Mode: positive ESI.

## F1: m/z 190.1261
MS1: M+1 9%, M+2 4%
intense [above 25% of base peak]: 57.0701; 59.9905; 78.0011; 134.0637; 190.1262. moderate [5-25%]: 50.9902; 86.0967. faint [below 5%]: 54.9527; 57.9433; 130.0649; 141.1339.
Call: Likely formula C9H19NOS ([M+H]+, ion C9H20NOS+). (p = 0.84). RT 569 s. CE 40.
Peaks:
190.1262 = precursor
134.0637 = C5H12NOS+ (C4H8 lost)
86.0967 = C5H12N+
78.0011 = CH4NOS+
59.9905 = CH2NS+
57.0701 = C4H9+
50.9902 = H3OS+

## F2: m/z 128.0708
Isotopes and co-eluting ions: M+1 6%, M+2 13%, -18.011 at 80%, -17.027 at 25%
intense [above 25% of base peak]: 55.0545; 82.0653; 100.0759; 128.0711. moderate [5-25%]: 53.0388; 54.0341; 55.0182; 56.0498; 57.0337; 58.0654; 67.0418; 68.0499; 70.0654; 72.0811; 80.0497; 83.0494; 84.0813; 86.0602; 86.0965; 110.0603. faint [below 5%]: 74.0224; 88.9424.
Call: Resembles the [M+H-H2O]+ spectrum of adipic acid (O=C(O)CCCCC(=O)O, m/z 129.0546); the precursor differs by +HN -O. That gives C6H10NO2+. The scaffold is a hypothesis. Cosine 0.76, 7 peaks. RT 517 s. CE 40.
Peaks:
128.0711 = precursor
110.0603 = C6H8NO+ (H2O lost)
100.0759 = C5H10NO+ (CO lost)
84.0813 = C5H10N+ (CO2 lost)
83.0494 = C5H7O+ (CH3NO lost)
82.0653 = C5H8N+ (CH2O2 lost)
58.0654 = C3H8N+ (C3H2O2 lost)
55.0545 = C4H7+ (C2H3NO2 lost)
53.0388 = C4H5+ (C2H5NO2 lost)

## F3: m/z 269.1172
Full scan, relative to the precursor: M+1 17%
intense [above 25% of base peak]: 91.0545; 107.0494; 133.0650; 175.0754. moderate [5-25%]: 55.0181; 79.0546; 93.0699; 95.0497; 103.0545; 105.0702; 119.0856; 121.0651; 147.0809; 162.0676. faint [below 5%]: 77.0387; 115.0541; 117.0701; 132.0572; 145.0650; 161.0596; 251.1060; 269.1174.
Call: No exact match. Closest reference: 3-[4-methoxy-3-(phenoxymethyl)phenyl]prop-2-enoic acid, COc1ccc(C=CC(=O)O)cc1COc1ccccc1 ([M+H]+ 285.1121), shifted by -15.9949 (-O). Formula C17H16O3, [M+H]+. Treat the relationship as a lead only. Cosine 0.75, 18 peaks. RT 534 s. CE 40.
Peaks:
269.1174 = precursor
175.0754 = C11H11O2+ (C6H6O lost)
161.0596 = C10H9O2+
147.0809 = C10H11O+
145.0650 = C10H9O+
133.0650 = C9H9O+
121.0651 = C8H9O+
119.0856 = C9H11+
117.0701 = C9H9+
115.0541 = C9H7+
107.0494 = C7H7O+
105.0702 = C8H9+
103.0545 = C8H7+
95.0497 = C6H7O+
93.0699 = C7H9+
91.0545 = C7H7+
79.0546 = C6H7+
55.0181 = C3H3O+

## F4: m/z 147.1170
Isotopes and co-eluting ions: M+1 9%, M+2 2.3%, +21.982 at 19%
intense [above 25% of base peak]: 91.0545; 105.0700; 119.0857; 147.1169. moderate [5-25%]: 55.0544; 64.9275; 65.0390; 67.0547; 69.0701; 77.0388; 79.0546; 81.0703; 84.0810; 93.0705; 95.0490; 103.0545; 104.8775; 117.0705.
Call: Ion formula C11H15+; adduct and structure open. Possibly formed in the source. (p = 1.00). RT 543 s. CE 40.
Peaks:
147.1169 = precursor
119.0857 = C9H11+ (C2H4 lost)
117.0705 = C9H9+ (C2H6 lost)
105.0700 = C8H9+ (C3H6 lost)
103.0545 = C8H7+ (C3H8 lost)
93.0705 = C7H9+ (C4H6 lost)
91.0545 = C7H7+ (C4H8 lost)
81.0703 = C6H9+ (C5H6 lost)
79.0546 = C6H7+ (C5H8 lost)
77.0388 = C6H5+ (C5H10 lost)
69.0701 = C5H9+ (C6H6 lost)
67.0547 = C5H7+ (C6H8 lost)
65.0390 = C5H5+ (C6H10 lost)
55.0544 = C4H7+ (C7H8 lost)

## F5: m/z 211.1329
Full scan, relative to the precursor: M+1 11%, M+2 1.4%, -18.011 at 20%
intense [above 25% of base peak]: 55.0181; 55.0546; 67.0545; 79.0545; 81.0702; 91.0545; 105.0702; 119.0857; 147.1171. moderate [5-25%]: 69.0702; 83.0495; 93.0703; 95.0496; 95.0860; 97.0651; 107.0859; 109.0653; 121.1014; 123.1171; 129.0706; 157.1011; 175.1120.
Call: Likely formula C12H18O3 ([M+H]+, ion C12H19O3+). (p = 0.75). RT 541 s. CE 40.
Ranked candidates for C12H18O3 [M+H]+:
Jasmonic acid, CCC=CCC1C(=O)CCC1CC(=O)O: 0.30
CCCCC=CC1CC2OC(=O)CC2O1: 0.06
other: 0.64
Peaks:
175.1120 = C12H15O+ (2 H2O lost)
157.1011 = C12H13+ (3 H2O lost)
147.1171 = C11H15+ (CH2O2 + H2O lost)
129.0706 = C10H9+ (C2H10O3 lost)
123.1171 = C9H15+ (C3H4O3 lost)
121.1014 = C9H13+ (C3H6O3 lost)
119.0857 = C9H11+ (C3H8O3 lost)
109.0653 = C7H9O+
107.0859 = C8H11+
105.0702 = C8H9+
97.0651 = C6H9O+
95.0860 = C7H11+
95.0496 = C6H7O+
93.0703 = C7H9+
91.0545 = C7H7+
83.0495 = C5H7O+
81.0702 = C6H9+
79.0545 = C6H7+
69.0702 = C5H9+
67.0545 = C5H7+
55.0546 = C4H7+
55.0181 = C3H3O+

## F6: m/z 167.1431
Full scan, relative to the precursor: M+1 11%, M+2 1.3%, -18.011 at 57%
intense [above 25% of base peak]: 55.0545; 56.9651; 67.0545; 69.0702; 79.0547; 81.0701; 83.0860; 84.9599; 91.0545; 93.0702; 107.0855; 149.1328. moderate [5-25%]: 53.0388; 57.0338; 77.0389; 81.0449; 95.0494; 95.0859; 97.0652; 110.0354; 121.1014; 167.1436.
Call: Ion formula C11H19O+; adduct and structure open. (p = 1.00). RT 615 s. CE 40.
Peaks:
167.1436 = precursor
149.1328 = C11H17+ (H2O lost)
121.1014 = C9H13+ (C2H6O lost)
107.0855 = C8H11+ (C3H8O lost)
97.0652 = C6H9O+ (C5H10 lost)
95.0859 = C7H11+ (C4H8O lost)
95.0494 = C6H7O+ (C5H12 lost)
93.0702 = C7H9+ (C4H10O lost)
91.0545 = C7H7+ (C4H12O lost)
83.0860 = C6H11+ (C5H8O lost)
81.0701 = C6H9+ (C5H10O lost)
79.0547 = C6H7+ (C5H12O lost)
77.0389 = C6H5+ (C5H14O lost)
69.0702 = C5H9+ (C6H10O lost)
67.0545 = C5H7+
57.0338 = C3H5O+
55.0545 = C4H7+
53.0388 = C4H5+

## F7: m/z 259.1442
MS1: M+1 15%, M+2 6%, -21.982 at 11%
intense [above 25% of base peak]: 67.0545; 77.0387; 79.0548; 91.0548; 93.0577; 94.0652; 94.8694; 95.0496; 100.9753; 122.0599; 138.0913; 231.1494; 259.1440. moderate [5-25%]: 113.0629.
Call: Best ion formula, uncertain: C15H19N2O2+. (p = 0.66). RT 609 s. CE 40.
Peaks:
259.1440 = precursor
231.1494 = C14H19N2O+ (CO lost)
138.0913 = C8H12NO+
122.0599 = C7H8NO+
95.0496 = C6H7O+
94.0652 = C6H8N+
93.0577 = C6H7N+•
91.0548 = C7H7+
79.0548 = C6H7+
77.0387 = C6H5+
67.0545 = C5H7+

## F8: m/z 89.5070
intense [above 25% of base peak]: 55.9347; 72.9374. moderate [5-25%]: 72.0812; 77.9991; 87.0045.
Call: Unknown. RT 628 s. CE 40.

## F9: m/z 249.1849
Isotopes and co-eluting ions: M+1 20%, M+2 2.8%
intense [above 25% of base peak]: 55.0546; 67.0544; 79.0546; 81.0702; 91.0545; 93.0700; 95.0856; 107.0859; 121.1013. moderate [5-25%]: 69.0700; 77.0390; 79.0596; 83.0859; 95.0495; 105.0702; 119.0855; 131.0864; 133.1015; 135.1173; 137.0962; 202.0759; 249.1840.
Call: Ion formula C16H25O2+; adduct and structure open. (p = 0.99). RT 613 s. CE 40.
Peaks:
249.1840 = precursor
137.0962 = C9H13O+
135.1173 = C10H15+
133.1015 = C10H13+
131.0864 = C10H11+
121.1013 = C9H13+
119.0855 = C9H11+
107.0859 = C8H11+
105.0702 = C8H9+
95.0856 = C7H11+
95.0495 = C6H7O+
93.0700 = C7H9+
91.0545 = C7H7+
83.0859 = C6H11+
81.0702 = C6H9+
79.0546 = C6H7+
77.0390 = C6H5+
69.0700 = C5H9+
67.0544 = C5H7+
55.0546 = C4H7+

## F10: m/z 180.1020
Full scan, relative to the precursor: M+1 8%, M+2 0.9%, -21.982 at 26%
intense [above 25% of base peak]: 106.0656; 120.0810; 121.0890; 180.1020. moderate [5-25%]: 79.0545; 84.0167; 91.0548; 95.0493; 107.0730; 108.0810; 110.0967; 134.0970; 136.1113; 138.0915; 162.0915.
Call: Ion formula C10H14NO2+; adduct and structure open. Likely class: Pyridines and derivatives. (p = 1.00). RT 592 s. CE 40.
Peaks:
180.1020 = precursor
162.0915 = C10H12NO+ (H2O lost)
138.0915 = C8H12NO+ (C2H2O lost)
134.0970 = C9H12N+ (CH2O2 lost)
121.0890 = C8H11N+•
120.0810 = C8H10N+ (C2H4O2 lost)
110.0967 = C7H12N+ (C3H2O2 lost)
108.0810 = C7H10N+ (C3H4O2 lost)
106.0656 = C7H8N+ (C3H6O2 lost)
95.0493 = C6H7O+ (C4H7NO lost)
91.0548 = C7H7+ (C3H7NO2 lost)
79.0545 = C6H7+

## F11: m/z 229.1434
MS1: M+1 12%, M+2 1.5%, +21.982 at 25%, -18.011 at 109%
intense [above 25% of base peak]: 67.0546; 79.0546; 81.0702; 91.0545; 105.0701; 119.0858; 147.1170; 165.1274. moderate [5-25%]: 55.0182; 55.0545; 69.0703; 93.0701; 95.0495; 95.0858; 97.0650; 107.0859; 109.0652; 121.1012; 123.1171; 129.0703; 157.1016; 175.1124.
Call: Lipid FA 12:2;O2 (C12H20O4, [M+H]+), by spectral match. Compound class: fatty acid. RT 541 s. CE 40.
Peaks:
175.1124 = C12H15O+ (3 H2O lost)
165.1274 = C11H17O+ (CH2O2 + H2O lost)
157.1016 = C12H13+ (H8O4 lost)
147.1170 = C11H15+ (CH6O4 lost)
129.0703 = C10H9+
123.1171 = C9H15+
121.1012 = C9H13+
119.0858 = C9H11+
109.0652 = C7H9O+
107.0859 = C8H11+
105.0701 = C8H9+
97.0650 = C6H9O+
95.0858 = C7H11+
95.0495 = C6H7O+
93.0701 = C7H9+
91.0545 = C7H7+
81.0702 = C6H9+
79.0546 = C6H7+
69.0703 = C5H9+
67.0546 = C5H7+
55.0545 = C4H7+
55.0182 = C3H3O+

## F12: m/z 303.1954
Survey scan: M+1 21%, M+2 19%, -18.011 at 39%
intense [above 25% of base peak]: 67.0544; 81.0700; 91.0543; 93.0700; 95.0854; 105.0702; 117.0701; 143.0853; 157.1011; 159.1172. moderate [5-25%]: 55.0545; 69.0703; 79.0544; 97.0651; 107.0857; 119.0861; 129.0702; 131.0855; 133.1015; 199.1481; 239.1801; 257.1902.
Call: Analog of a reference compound (CC1=CC(=O)C(=O)C(C)CC(CO)C(C)CC2C=C(C)C2CC1); mass difference -16.0313, -CH4. So [M+H]+ of C19H26O3. Treat the relationship as a lead only. RT 537 s. CE 40.
Peaks:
199.1481 = C15H19+
159.1172 = C12H15+
157.1011 = C12H13+
143.0853 = C11H11+
133.1015 = C10H13+
131.0855 = C10H11+
129.0702 = C10H9+
119.0861 = C9H11+
117.0701 = C9H9+
107.0857 = C8H11+
105.0702 = C8H9+
97.0651 = C6H9O+
95.0854 = C7H11+
93.0700 = C7H9+
91.0543 = C7H7+
81.0700 = C6H9+
79.0544 = C6H7+
69.0703 = C5H9+
67.0544 = C5H7+
55.0545 = C4H7+

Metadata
Species: Homo sapiens
Acquired on: Thermo Fusion Tribrid Orbitrap
Study design: Untargeted metabolomics of human feces was used to find candidate activators of the aryl hydrocarbon receptor produced by gut microbiota. Feces came from people at risk for cardiovascular disease in a crossover feeding trial with defined diets.
Material: feces
Extract: 80% methanol with 0.1% formic acid
Run details: chromatography: Reversed phase; BEH C18 column (2.1 × 100 mm, 1.7 µm particle size; ); treatment: defined diet
Project: Global profiling for human feces
